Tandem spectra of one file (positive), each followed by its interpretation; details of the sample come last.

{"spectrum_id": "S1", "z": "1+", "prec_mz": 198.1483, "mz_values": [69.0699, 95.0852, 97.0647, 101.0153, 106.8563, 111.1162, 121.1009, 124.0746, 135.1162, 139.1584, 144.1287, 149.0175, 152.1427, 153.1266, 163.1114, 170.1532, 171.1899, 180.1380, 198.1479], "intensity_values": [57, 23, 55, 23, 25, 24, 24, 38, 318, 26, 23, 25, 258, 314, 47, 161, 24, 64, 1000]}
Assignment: Composition C11H20NO2+; not identified further. Observed at 307 s.
Assigned peaks: 69.0699: C5H9+ | 95.0852: C7H11+ | 97.0647: C6H9O+ | 111.1162: C8H15+ | 121.1009: C9H13+ | 124.0746: C7H10NO+ | 135.1162: C10H15+ | 152.1427: C10H18N+ | 153.1266: C10H17O+ | 163.1114: C11H15O+ | 170.1532: C10H20NO+ | 180.1380: C11H18NO+ | 198.1479: precursor

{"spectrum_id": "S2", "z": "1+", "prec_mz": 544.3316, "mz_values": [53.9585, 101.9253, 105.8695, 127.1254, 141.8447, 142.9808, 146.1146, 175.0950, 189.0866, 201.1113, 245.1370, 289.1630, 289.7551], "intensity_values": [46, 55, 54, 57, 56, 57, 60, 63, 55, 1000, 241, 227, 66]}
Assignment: Likely formula C24H46O12 ([M+NH4]+, ion C24H50NO12+). Observed at 326 s.
Possible structures for C24H46O12 [M+NH4]+ (probability): O=C(O)CCCCCCC(=O)OCCOCCOCCOCCOCCOCCOCCOCCO (in silico), p=0.08 | C=C(C)C(=O)OCCOCCOCCOCCOCCOCCOCCOCCOCCOCCO, p=0.07 | O=C(CCCCCCC(=O)OCCOCCOCCOCCO)OCCOCCOCCOCCO, p=0.06 | C#COCCOCCOCCOCCOCCOCCOCCOCCOCCOCCOCCO, p=0.06 | something else, p=0.73
Assigned peaks: 142.9808: CH3O8+ | 175.0950: C8H15O4+ | 201.1113: C10H17O4+ | 245.1370: C12H21O5+ | 289.1630: C14H25O6+

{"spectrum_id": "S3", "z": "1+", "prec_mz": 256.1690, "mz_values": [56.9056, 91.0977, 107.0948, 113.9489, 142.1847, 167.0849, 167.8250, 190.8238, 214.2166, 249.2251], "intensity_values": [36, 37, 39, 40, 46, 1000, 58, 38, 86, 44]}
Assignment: Composition C17H22NO+; not identified further. Class: Benzene and substituted derivatives. Observed at 329 s.
Assigned peaks: 167.0849: C13H11+

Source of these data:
Source given for the study: environmental samples
Mass spectrometer: Q Exactive
Material: deep seawater dissolved organic matter
Setting: GOSHIP cruise, Pacific, deep water (>500 m)
Dataset: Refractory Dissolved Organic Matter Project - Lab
Keywords: dissolved organic matter
